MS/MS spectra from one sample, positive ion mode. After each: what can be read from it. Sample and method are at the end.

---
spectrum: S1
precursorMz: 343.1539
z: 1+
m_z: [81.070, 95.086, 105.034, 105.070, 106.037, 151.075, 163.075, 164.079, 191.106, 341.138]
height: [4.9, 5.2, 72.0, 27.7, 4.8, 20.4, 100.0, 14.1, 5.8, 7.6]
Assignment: Ion formula C20H23O5+; adduct and structure open. Confidence 1.00. RT = 2865 s.
Fragment ions: m/z 191.106 C12H15O2+; m/z 163.075 C10H11O2+; m/z 151.075 C9H11O2+; m/z 105.070 C8H9+; m/z 105.034 C7H5O+; m/z 95.086 C7H11+; m/z 81.070 C6H9+

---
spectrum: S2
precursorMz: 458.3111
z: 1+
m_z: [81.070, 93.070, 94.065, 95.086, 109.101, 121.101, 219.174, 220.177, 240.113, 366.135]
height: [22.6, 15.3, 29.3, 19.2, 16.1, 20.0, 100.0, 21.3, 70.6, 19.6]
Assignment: Ion formula C24H44NO7+; adduct and structure open. Confidence 0.99. RT = 2859 s.
Fragment ions: m/z 219.174 C15H23O+; m/z 121.101 C9H13+; m/z 109.101 C8H13+; m/z 95.086 C7H11+; m/z 93.070 C7H9+; m/z 81.070 C6H9+

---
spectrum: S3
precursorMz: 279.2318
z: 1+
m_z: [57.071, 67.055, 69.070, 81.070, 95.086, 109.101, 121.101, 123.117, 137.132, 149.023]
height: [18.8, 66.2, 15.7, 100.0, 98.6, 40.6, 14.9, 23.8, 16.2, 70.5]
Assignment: Ion formula C18H31O2+; adduct and structure open. Class: Fatty Acyls. Confidence 1.00. RT = 2866 s.
Fragment ions: m/z 137.132 C10H17+; m/z 123.117 C9H15+; m/z 121.101 C9H13+; m/z 109.101 C8H13+; m/z 95.086 C7H11+; m/z 81.070 C6H9+; m/z 69.070 C5H9+; m/z 67.055 C5H7+; m/z 57.071 C4H9+

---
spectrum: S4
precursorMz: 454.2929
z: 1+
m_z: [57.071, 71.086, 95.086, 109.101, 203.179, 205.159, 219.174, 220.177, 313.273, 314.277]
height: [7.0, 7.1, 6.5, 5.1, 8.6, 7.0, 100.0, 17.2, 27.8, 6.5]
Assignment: Ion formula C21H45NO7P+; adduct and structure open. Class: Glycerophospholipids. Confidence 1.00. RT = 2855 s.
Fragment ions: m/z 313.273 C19H37O3+; m/z 219.174 C15H23O+; m/z 205.159 C14H21O+; m/z 203.179 C15H23+; m/z 109.101 C8H13+; m/z 95.086 C7H11+; m/z 71.086 C5H11+; m/z 57.071 C4H9+

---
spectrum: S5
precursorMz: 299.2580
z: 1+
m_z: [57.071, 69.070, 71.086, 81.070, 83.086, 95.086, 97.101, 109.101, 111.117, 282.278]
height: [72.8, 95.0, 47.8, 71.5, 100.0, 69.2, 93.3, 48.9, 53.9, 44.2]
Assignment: Ion formula C18H35O3+; adduct and structure open. Confidence 1.00. RT = 2864 s.
Fragment ions: m/z 111.117 C8H15+; m/z 109.101 C8H13+; m/z 97.101 C7H13+; m/z 95.086 C7H11+; m/z 83.086 C6H11+; m/z 81.070 C6H9+; m/z 71.086 C5H11+; m/z 69.070 C5H9+; m/z 57.071 C4H9+

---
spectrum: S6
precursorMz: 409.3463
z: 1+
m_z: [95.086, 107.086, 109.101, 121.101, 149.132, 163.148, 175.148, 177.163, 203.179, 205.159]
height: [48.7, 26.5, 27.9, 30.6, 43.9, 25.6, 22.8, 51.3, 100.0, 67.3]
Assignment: Ion formula C29H45O+; adduct and structure open. Class: Prenol lipids. Confidence 0.99. RT = 2853 s.
Fragment ions: m/z 205.159 C14H21O+; m/z 203.179 C15H23+; m/z 177.163 C13H21+; m/z 175.148 C13H19+; m/z 163.148 C12H19+; m/z 149.132 C11H17+; m/z 121.101 C9H13+; m/z 109.101 C8H13+; m/z 107.086 C8H11+; m/z 95.086 C7H11+
Possible structures for C29H44O [M+H]+ (probability): 24-Norursa-3,12-dien-11-one, CC1=CCCC2(C)C1CCC1(C)C2C(=O)C=C2C3C(C)C(C)CCC3(C)CCC21C: 0.17; CC1(C)CCC2=C(C1)C1=CCC3C4(C)CCC(=O)C(C)(C)C4CCC3(C)C1(C)CC2 (in silico): 0.03; none of these: 0.80

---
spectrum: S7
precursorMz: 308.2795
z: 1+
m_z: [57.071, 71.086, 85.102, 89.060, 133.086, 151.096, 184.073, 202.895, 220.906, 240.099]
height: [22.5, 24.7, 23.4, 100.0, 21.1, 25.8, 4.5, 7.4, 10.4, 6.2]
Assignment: Ion C16H38NO4+, likely [M+NH4]+ of C16H34O4; structure open. Class: Organooxygen compounds. Confidence 0.94. RT = 2867 s.
Fragment ions: m/z 151.096 C6H15O4+; m/z 85.102 C6H13+; m/z 71.086 C5H11+; m/z 57.071 C4H9+
Possible structures for C16H34O4 [M+NH4]+ (probability): 2-[2-(2-decoxyethoxy)ethoxy]ethanol, CCCCCCCCCCOCCOCCOCCO: 0.32; 2-[2-[2-(7-methylnonoxy)ethoxy]ethoxy]ethanol, CCC(C)CCCCCCOCCOCCOCCO: 0.06; 2-[2-[2-(8-methylnonoxy)ethoxy]ethoxy]ethanol, CC(C)CCCCCCCOCCOCCOCCO: 0.05; 2-[2-[2-(3-methylnonoxy)ethoxy]ethoxy]ethanol, CCCCCCC(C)CCOCCOCCOCCO: 0.04; 2-[2-[2-(2-methylnonoxy)ethoxy]ethoxy]ethanol, CCCCCCCC(C)COCCOCCOCCO: 0.03; none of these: 0.50

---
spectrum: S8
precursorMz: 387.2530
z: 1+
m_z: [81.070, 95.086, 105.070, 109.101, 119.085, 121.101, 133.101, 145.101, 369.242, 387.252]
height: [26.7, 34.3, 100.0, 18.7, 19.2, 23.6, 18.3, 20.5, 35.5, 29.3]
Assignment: Ion formula C24H35O4+; adduct and structure open. Confidence 1.00. RT = 2862 s.
Fragment ions: m/z 387.252 C24H35O4+ (precursor); m/z 145.101 C11H13+; m/z 133.101 C10H13+; m/z 121.101 C9H13+; m/z 119.085 C9H11+; m/z 109.101 C8H13+; m/z 105.070 C8H9+; m/z 95.086 C7H11+; m/z 81.070 C6H9+
Possible structures for C24H34O4 [M+H]+ (probability): Bufalin, CC12CCC(O)CC1CCC1C2CCC2(C)C(c3ccc(=O)oc3)CCC12O: 0.27; CC1C=C(CCCCCCC#CCCCCCCC2=CC(C)OC2=O)C(=O)O1: 0.04; none of these: 0.69

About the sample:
Organism: Nelumbo nucifera
Instrument: Q Exactive
Study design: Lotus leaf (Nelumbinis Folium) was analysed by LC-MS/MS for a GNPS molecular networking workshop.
Material: leaf
Method: Q Exactive
Dataset: Workshop molecular network
Keywords: Lotus leaf (Nelumbinis Folium), GNPS
Repository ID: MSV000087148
